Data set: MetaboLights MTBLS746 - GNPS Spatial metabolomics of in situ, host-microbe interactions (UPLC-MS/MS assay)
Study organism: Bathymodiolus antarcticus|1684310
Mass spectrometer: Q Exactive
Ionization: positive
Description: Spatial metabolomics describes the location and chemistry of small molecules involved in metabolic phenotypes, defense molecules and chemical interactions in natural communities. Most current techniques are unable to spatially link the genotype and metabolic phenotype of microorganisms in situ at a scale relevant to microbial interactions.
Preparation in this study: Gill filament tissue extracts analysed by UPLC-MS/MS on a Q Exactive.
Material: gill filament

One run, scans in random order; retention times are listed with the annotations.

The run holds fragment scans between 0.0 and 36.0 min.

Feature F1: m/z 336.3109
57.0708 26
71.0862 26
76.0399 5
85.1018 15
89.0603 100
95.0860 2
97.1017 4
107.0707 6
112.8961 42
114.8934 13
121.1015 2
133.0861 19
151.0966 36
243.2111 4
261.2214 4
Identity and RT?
[M+NH4]+ of C18H38O4: Triethylene Glycol Monododecyl Ether, CCCCCCCCCCCCOCCOCCOCCO, or an isomer much like it. Class: Organooxygen compounds. Retention time: 13.73 min.
Chance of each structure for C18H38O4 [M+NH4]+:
  Triethylene Glycol Monododecyl Ether, CCCCCCCCCCCCOCCOCCOCCO, p=0.46
  2-[2-[2-(10-methylundecoxy)ethoxy]ethoxy]ethanol, CC(C)CCCCCCCCCOCCOCCOCCO, p=0.03
  other, p=0.51
Peaks:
  151.0966: C6H15O4+
  107.0707: C4H11O3+
  85.1018: C6H13+
  71.0862: C5H11+
  57.0708: C4H9+

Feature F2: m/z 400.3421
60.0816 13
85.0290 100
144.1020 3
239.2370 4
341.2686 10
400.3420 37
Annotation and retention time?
The ion is C23H46NO4+. Class: Fatty Acyls. Retention time: 13.17 min.
Peaks:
  400.3420: C23H46NO4+ precursor
  85.0290: C4H5O2+
  60.0816: C3H10N+

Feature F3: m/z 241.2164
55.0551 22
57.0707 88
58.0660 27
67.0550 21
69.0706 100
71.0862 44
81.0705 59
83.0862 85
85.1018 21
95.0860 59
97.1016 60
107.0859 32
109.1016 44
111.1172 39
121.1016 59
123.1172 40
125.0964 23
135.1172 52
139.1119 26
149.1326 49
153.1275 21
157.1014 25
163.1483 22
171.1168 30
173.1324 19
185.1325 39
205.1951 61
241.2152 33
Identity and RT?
The ion is C15H29O2+. Retention time: 13.40 min.
Peaks:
  241.2152: C15H29O2+ precursor
  205.1951: C15H25+ loss of 2 H2O
  163.1483: C12H19+ loss of C3H10O2
  153.1275: C10H17O+ loss of C5H12O
  139.1119: C9H15O+
  125.0964: C8H13O+
  123.1172: C9H15+
  121.1016: C9H13+
  111.1172: C8H15+
  109.1016: C8H13+
  107.0859: C8H11+
  97.1016: C7H13+
  95.0860: C7H11+
  85.1018: C6H13+
  83.0862: C6H11+
  81.0705: C6H9+
  71.0862: C5H11+
  69.0706: C5H9+
  67.0550: C5H7+
  57.0707: C4H9+
  55.0551: C4H7+

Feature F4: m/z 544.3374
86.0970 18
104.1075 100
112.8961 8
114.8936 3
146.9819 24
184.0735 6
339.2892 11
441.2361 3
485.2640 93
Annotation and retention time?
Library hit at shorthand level: LPC 18:1 | C26H52NO7P | [M+Na]+. Compound class: lysophosphatidylcholine. Retention time: 14.22 min.
Peaks:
  485.2640: C23H43NaO7P+ loss of C3H9N
  339.2892: C19H40NaO3+
  146.9819: C2H5NaO4P+
  104.1075: C5H14NO+
  86.0970: C5H12N+

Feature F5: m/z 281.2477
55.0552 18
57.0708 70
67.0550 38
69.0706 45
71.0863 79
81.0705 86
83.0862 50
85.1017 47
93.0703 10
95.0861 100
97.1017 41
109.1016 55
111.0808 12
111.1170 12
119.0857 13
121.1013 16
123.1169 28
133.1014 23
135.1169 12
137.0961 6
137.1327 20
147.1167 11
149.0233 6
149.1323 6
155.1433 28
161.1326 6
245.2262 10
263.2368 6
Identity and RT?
The ion is C18H33O2+. Class: Fatty Acyls. Retention time: 14.23 min.
Chance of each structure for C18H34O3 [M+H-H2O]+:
  10-Oxooctadecanoic acid, CCCCCCCCC(=O)CCCCCCCCC(=O)O, p=0.30
  FA 18:1+1O, CCCCCCCCC1OC1CCCCCCCC(=O)O, p=0.03
  other, p=0.67
Peaks:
  155.1433: C10H19O+
  149.1323: C11H17+
  147.1167: C11H15+
  137.1327: C10H17+
  137.0961: C9H13O+
  135.1169: C10H15+
  133.1014: C10H13+
  123.1169: C9H15+
  121.1013: C9H13+
  119.0857: C9H11+
  111.1170: C8H15+
  111.0808: C7H11O+
  109.1016: C8H13+
  97.1017: C7H13+
  95.0861: C7H11+
  93.0703: C7H9+
  85.1017: C6H13+
  83.0862: C6H11+
  81.0705: C6H9+
  71.0863: C5H11+
  69.0706: C5H9+
  67.0550: C5H7+
  57.0708: C4H9+
  55.0552: C4H7+

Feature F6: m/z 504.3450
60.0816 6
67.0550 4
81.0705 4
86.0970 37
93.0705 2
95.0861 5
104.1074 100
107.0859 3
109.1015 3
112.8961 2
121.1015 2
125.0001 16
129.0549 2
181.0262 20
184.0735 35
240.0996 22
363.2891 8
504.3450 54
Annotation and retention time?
C26H51NO6P+; most likely C26H50NO6P as [M+H]+. No structure assigned. Class: Glycerophospholipids. Retention time: 14.06 min.
Peaks:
  504.3450: C26H51NO6P+ precursor
  240.0996: C8H19NO5P+
  184.0735: C5H15NO4P+
  181.0262: C5H10O5P+
  125.0001: C2H6O4P+
  104.1074: C5H14NO+
  95.0861: C7H11+
  86.0970: C5H12N+
  81.0705: C6H9+
  60.0816: C3H10N+

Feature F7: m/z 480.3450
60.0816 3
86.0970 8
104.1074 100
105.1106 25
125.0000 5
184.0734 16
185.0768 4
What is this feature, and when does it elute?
The ion is C24H51NO6P+. Class: Glycerophospholipids. Retention time: 13.28 min.
Peaks:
  184.0734: C5H15NO4P+
  125.0000: C2H6O4P+
  104.1074: C5H14NO+
  86.0970: C5H12N+

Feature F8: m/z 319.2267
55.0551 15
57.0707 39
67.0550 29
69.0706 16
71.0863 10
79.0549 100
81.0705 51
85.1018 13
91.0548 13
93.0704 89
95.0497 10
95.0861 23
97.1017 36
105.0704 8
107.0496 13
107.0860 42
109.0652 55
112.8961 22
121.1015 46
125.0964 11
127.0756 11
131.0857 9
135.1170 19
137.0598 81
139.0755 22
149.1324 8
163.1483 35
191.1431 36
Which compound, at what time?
The ion is C20H31O3+. Retention time: 13.23 min.
Chance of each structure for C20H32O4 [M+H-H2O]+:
  6-[2-oxo-5-(3-oxonon-1-enyl)cyclopentyl]hexanoic acid, CCCCCCC(=O)C=CC1CCC(=O)C1CCCCCC(=O)O, p=0.14
  11-deoxy Prostaglandin E2, CCCCCC(O)C=CC1CCC(=O)C1CC=CCCCC(=O)O, p=0.12
  CCCCCCC=CC1C(=O)C=CC1C(O)CCCCCC(=O)O, p=0.05
  other, p=0.69
Peaks:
  191.1431: C13H19O+
  163.1483: C12H19+
  149.1324: C11H17+
  139.0755: C8H11O2+
  137.0598: C8H9O2+
  135.1170: C10H15+
  131.0857: C10H11+
  127.0756: C7H11O2+
  125.0964: C8H13O+
  121.1015: C9H13+
  109.0652: C7H9O+
  107.0860: C8H11+
  107.0496: C7H7O+
  105.0704: C8H9+
  97.1017: C7H13+
  95.0861: C7H11+
  95.0497: C6H7O+
  93.0704: C7H9+
  91.0548: C7H7+
  85.1018: C6H13+
  81.0705: C6H9+
  79.0549: C6H7+
  71.0863: C5H11+
  69.0706: C5H9+
  67.0550: C5H7+
  57.0707: C4H9+
  55.0551: C4H7+

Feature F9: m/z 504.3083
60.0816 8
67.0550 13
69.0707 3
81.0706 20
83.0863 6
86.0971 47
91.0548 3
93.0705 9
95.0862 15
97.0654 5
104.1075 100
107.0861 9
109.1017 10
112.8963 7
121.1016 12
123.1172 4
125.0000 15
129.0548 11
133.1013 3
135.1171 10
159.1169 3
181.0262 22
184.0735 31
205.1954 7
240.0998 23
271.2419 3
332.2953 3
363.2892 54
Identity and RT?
The ion is C25H47NO7P+. Class: Glycerophospholipids. Retention time: 14.00 min.
Peaks:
  240.0998: C8H19NO5P+
  205.1954: C15H25+
  184.0735: C5H15NO4P+
  181.0262: C5H10O5P+
  135.1171: C10H15+
  129.0548: C6H9O3+
  125.0000: C2H6O4P+
  121.1016: C9H13+
  109.1017: C8H13+
  107.0861: C8H11+
  104.1075: C5H14NO+
  97.0654: C6H9O+
  95.0862: C7H11+
  93.0705: C7H9+
  86.0971: C5H12N+
  83.0863: C6H11+
  81.0706: C6H9+
  67.0550: C5H7+
  60.0816: C3H10N+

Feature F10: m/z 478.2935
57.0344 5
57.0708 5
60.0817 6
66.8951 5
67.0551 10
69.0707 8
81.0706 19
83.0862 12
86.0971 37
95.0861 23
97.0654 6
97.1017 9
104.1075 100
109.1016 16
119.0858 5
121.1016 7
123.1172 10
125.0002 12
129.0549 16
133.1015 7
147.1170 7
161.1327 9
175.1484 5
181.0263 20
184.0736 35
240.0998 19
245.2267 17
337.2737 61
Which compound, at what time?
The ion is C23H45NO7P+. Class: Glycerophospholipids. Retention time: 13.34 min.
Peaks:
  245.2267: C18H29+
  240.0998: C8H19NO5P+
  184.0736: C5H15NO4P+
  181.0263: C5H10O5P+
  175.1484: C13H19+
  161.1327: C12H17+
  147.1170: C11H15+
  133.1015: C10H13+
  129.0549: C6H9O3+
  125.0002: C2H6O4P+
  123.1172: C9H15+
  121.1016: C9H13+
  119.0858: C9H11+
  109.1016: C8H13+
  104.1075: C5H14NO+
  97.1017: C7H13+
  97.0654: C6H9O+
  95.0861: C7H11+
  86.0971: C5H12N+
  83.0862: C6H11+
  81.0706: C6H9+
  69.0707: C5H9+
  67.0551: C5H7+
  60.0817: C3H10N+
  57.0708: C4H9+
  57.0344: C3H5O+

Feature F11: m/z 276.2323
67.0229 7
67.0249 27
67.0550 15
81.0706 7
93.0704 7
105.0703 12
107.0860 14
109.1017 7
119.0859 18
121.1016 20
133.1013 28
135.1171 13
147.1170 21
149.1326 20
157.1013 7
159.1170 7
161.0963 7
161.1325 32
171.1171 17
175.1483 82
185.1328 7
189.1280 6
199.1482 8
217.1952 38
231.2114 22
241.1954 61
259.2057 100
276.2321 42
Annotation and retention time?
The ion is C18H30NO+. Retention time: 13.18 min.
Peaks:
  276.2321: C18H30NO+ precursor
  259.2057: C18H27O+ loss of NH3
  241.1954: C18H25+ loss of H2O + NH3
  231.2114: C17H27+ loss of CH3NO
  217.1952: C16H25+ loss of C2H5NO
  199.1482: C15H19+ loss of C3H11NO
  189.1280: C13H17O+ loss of C5H13N
  175.1483: C13H19+
  161.1325: C12H17+
  161.0963: C11H13O+
  159.1170: C12H15+
  149.1326: C11H17+
  147.1170: C11H15+
  135.1171: C10H15+
  133.1013: C10H13+
  121.1016: C9H13+
  119.0859: C9H11+
  109.1017: C8H13+
  107.0860: C8H11+
  105.0703: C8H9+
  93.0704: C7H9+
  81.0706: C6H9+
  67.0550: C5H7+

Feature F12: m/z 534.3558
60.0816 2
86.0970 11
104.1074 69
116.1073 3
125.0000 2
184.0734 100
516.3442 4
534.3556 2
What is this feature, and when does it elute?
LPC 19:2, C27H52NO7P, [M+H]+; lysophosphatidylcholine by its class-specific fragments. Retention time: 14.27 min.
Peaks:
  534.3556: C27H53NO7P+ precursor
  184.0734: C5H15NO4P+
  104.1074: C5H14NO+
  86.0970: C5H12N+

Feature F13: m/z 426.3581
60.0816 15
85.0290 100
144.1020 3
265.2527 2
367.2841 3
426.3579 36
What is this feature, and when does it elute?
The ion is C25H48NO4+. Class: Fatty Acyls. Retention time: 13.50 min.
Peaks:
  426.3579: C25H48NO4+ precursor
  85.0290: C4H5O2+
  60.0816: C3H10N+

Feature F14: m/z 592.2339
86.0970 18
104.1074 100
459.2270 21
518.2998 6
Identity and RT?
Precursor ion composition C26H43NO10PS+; no structure assigned. Retention time: 13.29 min.
Peaks:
  104.1074: C5H14NO+
  86.0970: C5H12N+

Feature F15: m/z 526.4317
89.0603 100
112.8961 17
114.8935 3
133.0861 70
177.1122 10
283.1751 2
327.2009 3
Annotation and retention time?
C27H60NO8+; most likely C27H56O8 as [M+NH4]+. No structure assigned. Class: Organooxygen compounds. Retention time: 13.78 min.
Chance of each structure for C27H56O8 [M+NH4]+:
  CCCCCCCCCCCCCOCCOCCOCCOCCOCCOCCOCCO, p=0.19
  CCCCCCCCCCCC(C)OCCOCCOCCOCCOCCOCCOCCO (in silico), p=0.10
  other, p=0.71

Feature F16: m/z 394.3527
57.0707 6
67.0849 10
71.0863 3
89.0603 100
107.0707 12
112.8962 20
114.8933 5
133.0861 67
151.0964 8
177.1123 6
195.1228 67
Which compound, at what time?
C21H48NO5+; most likely C21H44O5 as [M+NH4]+. No structure assigned. Class: Organooxygen compounds. Retention time: 14.28 min.
Chance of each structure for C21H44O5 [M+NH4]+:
  2-[2-[2-(2-tridecoxyethoxy)ethoxy]ethoxy]ethanol, CCCCCCCCCCCCCOCCOCCOCCOCCO, p=0.30
  2-[2-[2-[2-(11-methyldodecoxy)ethoxy]ethoxy]ethoxy]ethanol, CC(C)CCCCCCCCCCOCCOCCOCCOCCO, p=0.05
  other, p=0.65
Peaks:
  195.1228: C8H19O5+
  151.0964: C6H15O4+
  107.0707: C4H11O3+
  57.0707: C4H9+

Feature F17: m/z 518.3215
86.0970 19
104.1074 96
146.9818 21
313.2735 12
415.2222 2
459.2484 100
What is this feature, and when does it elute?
Lipid LPC 16:0 (C24H50NO7P, [M+Na]+), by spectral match. Class: lysophosphatidylcholine. Retention time: 13.89 min.
Peaks:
  459.2484: C21H41NaO7P+ loss of C3H9N
  415.2222: C19H37NaO6P+
  146.9818: C2H5NaO4P+
  104.1074: C5H14NO+
  86.0970: C5H12N+

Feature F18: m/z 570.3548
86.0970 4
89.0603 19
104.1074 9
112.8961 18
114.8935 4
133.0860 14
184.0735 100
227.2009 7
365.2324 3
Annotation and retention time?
[M+H]+ of LPC 22:5, C30H52NO7P (rule-based lipid annotation). The chain is known only by its carbons and double bonds. Retention time: 13.99 min.
Peaks:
  227.2009: C14H27O2+
  184.0735: C5H15NO4P+
  104.1074: C5H14NO+

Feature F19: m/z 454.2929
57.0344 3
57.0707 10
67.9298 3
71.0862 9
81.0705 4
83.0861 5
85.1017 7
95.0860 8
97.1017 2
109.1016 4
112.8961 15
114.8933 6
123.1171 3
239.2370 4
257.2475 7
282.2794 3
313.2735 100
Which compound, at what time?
[M+H]+ of LPE 16:0, C21H44NO7P (rule-based lipid annotation). Retention time: 13.78 min.
Peaks:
  239.2370: C16H31O+
  95.0860: C7H11+
  85.1017: C6H13+
  83.0861: C6H11+
  81.0705: C6H9+
  71.0862: C5H11+
  57.0707: C4H9+
